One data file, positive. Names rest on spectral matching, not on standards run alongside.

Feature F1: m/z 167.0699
strong (>30%): 167.070 [C9H11O3+ (precursor)] 141.054 [C7H9O3+ loss of C2H2]
medium (5-30%): 151.075 151.039 [C8H7O3+ loss of CH4] 149.096 141.091 126.031 [C6H6O3+•] 125.060 [C7H9O2+ loss of C2H2O] 123.080 123.044 [C7H7O2+ loss of C2H4O] 121.101 111.044 [C6H7O2+ loss of C3H4O] 109.065 [C7H9O+ loss of C2H2O2] 109.029 [C6H5O2+ loss of C3H6O] 107.086 99.044 [C5H7O2+ loss of C4H4O] 95.086 [C7H11+ loss of C2O3] 93.070 [C7H9+ loss of C2H2O3] 84.960 81.070 [C6H9+ loss of C3H2O3] 79.055 [C6H7+ loss of C3H4O3]
weak (<5%): 95.050 [C6H7O+ loss of C3H4O2]
What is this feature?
Composition C9H11O3+; not identified further. Possibly formed in the source. Elutes at 1.8 min.

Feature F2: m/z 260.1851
strong (>30%): 260.185 [C13H26NO4+ (precursor)] 143.107 [C8H15O2+]
medium (5-30%): 242.175 [C13H24NO3+ loss of H2O] 216.159 [C11H22NO3+ loss of C2H4O] 207.101 165.091 [C10H13O2+ loss of C3H13NO2] 151.075 144.110 141.091 [C8H13O2+] 137.059 [C8H9O2+] 125.096 123.080 109.065 [C7H9O+] 107.086 [C8H11+] 99.044 [C5H7O2+] 95.049 [C6H7O+] 86.061
weak (<5%): 207.141 198.149 [C11H20NO2+ loss of C2H6O2] 139.039 [C7H7O3+] 127.076 [C7H11O2+] 95.086 [C7H11+]
Identity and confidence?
Composition C13H26NO4+; not identified further. Elutes at 1.6 min.

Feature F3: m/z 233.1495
strong (>30%): 233.149 [C10H21N2O4+ (precursor)] 154.123 [C9H16NO+ loss of CH5NO3] 85.040 [C3H5N2O+]
medium (5-30%): 199.096 172.133 [C9H18NO2+ loss of CH3NO2] 157.086 [C8H13O3+ loss of C2H8N2O] 155.107 [C9H15O2+ loss of CH6N2O2] 115.050 [C4H7N2O2+] 103.050 [C3H7N2O2+] 98.024 [C4H4NO2+] 95.086 [C7H11+] 83.086 [C6H11+]
weak (<5%): 197.130 173.137 155.126 153.091 [C9H13O2+ loss of CH8N2O2] 139.075 [C8H11O2+ loss of C2H10N2O2] 137.096 [C9H13O+ loss of CH8N2O3] 111.081 [C7H11O+] 109.101 [C8H13+] 97.065 [C6H9O+] 93.070 [C7H9+]
Best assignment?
Composition C10H21N2O4+; not identified further. Elutes at 1.7 min.

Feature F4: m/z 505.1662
strong (>30%): 505.167 [C23H30NaO11+ (precursor)] 203.052 [C6H12NaO6+]
medium (5-30%): 325.104 [C17H18NaO5+] 204.056 185.081 181.050 139.039 137.060 [C8H9O2+] 123.044
weak (<5%): 326.112 203.026
Identity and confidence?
[M+Na]+ of C23H30O11. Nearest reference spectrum Hovetrichoside A, COc1cc(C(CO)C(OC2OC(CO)C(O)C(O)C2O)c2ccc(O)c(OC)c2)ccc1O; the fit is partial, so an isomer is as likely. Compound class: Phenylpropanoids and polyketides > Stilbenes. Elutes at 1.7 min.

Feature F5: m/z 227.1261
strong (>30%): 227.125 [C10H20NaO4+ (precursor)] 125.096
medium (5-30%): 209.153 167.107 [C10H15O2+ loss of H5NaO2] 167.070 165.091 153.091 [C9H13O2+ loss of CH7NaO2] 151.112 [C10H15O+ loss of H5NaO3] 151.075 149.096 [C10H13O+ loss of H7NaO3] 127.112 [C8H15O+] 125.060 [C7H9O2+] 123.080 121.101 [C9H13+] 111.081 [C7H11O+] 109.101 [C8H13+] 109.065 [C7H9O+] 107.086 [C8H11+] 99.044 [C5H7O2+] 97.065 [C6H9O+] 95.049 [C6H7O+] 93.070 [C7H9+]
Which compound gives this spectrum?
Composition C10H20NaO4+; not identified further. Possibly formed in the source. Elutes at 1.7 min.

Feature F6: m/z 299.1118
strong (>30%): 263.091 [C14H15O5+ loss of 2 H2O] 251.091 [C13H15O5+ loss of CH4O2] 209.081 [C11H13O4+ loss of C3H6O3] 197.081 [C10H13O4+] 194.057 [C10H10O4+•]
medium (5-30%): 299.111 [C14H19O7+ (precursor)] 281.136 281.101 [C14H17O6+ loss of H2O] 252.095 236.068 [C12H12O5+•] 235.096 [C13H15O4+ loss of CH2O2 + H2O] 223.096 [C12H15O4+ loss of C2H4O3] 221.080 [C12H13O4+ loss of C2H6O3] 220.073 [C12H12O4+•] 208.073 [C11H12O4+•] 195.061 192.078 [C11H12O3+•] 182.057 [C9H10O4+•] 181.086 [C10H13O3+] 178.062 [C10H10O3+•] 89.060 [C4H9O2+] 81.034 [C5H5O+]
Annotation?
Composition C14H19O7+; not identified further. Elutes at 1.7 min.

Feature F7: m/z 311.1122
strong (>30%): 236.068 [C12H12O5+•] 221.080 [C12H13O4+ loss of C3H6O3] 206.057 [C11H10O4+•] 197.081 [C10H13O4+]
medium (5-30%): 311.115 [C15H19O7+ (precursor)] 293.106 275.096 251.095 247.096 [C14H15O4+ loss of CH2O2 + H2O] 223.096 [C12H15O4+ loss of C3H4O3] 222.084 221.049 220.073 [C12H12O4+•] 211.075 [C14H11O2+] 209.080 [C11H13O4+] 194.057 192.078 [C11H12O3+•] 191.070 [C11H11O3+] 184.073 [C9H12O4+•] 182.057 181.088 103.039 [C4H7O3+]
Annotation?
Composition C15H19O7+; not identified further. Elutes at 1.8 min.

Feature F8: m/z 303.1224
strong (>30%): 137.060 [C8H9O2+]
medium (5-30%): 138.063
weak (<5%): 151.039 [C8H7O3+]
Annotation?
Ion C17H19O5+, likely [M+H]+ of C17H18O5; structure open. Elutes at 1.7 min.

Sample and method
Listed for the study as a whole: Homo sapiens, environmental samples
Instrument: Orbitrap (Q-Exactive)
Study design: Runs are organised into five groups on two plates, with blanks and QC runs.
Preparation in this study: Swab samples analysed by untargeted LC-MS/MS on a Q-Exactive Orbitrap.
Material: swab
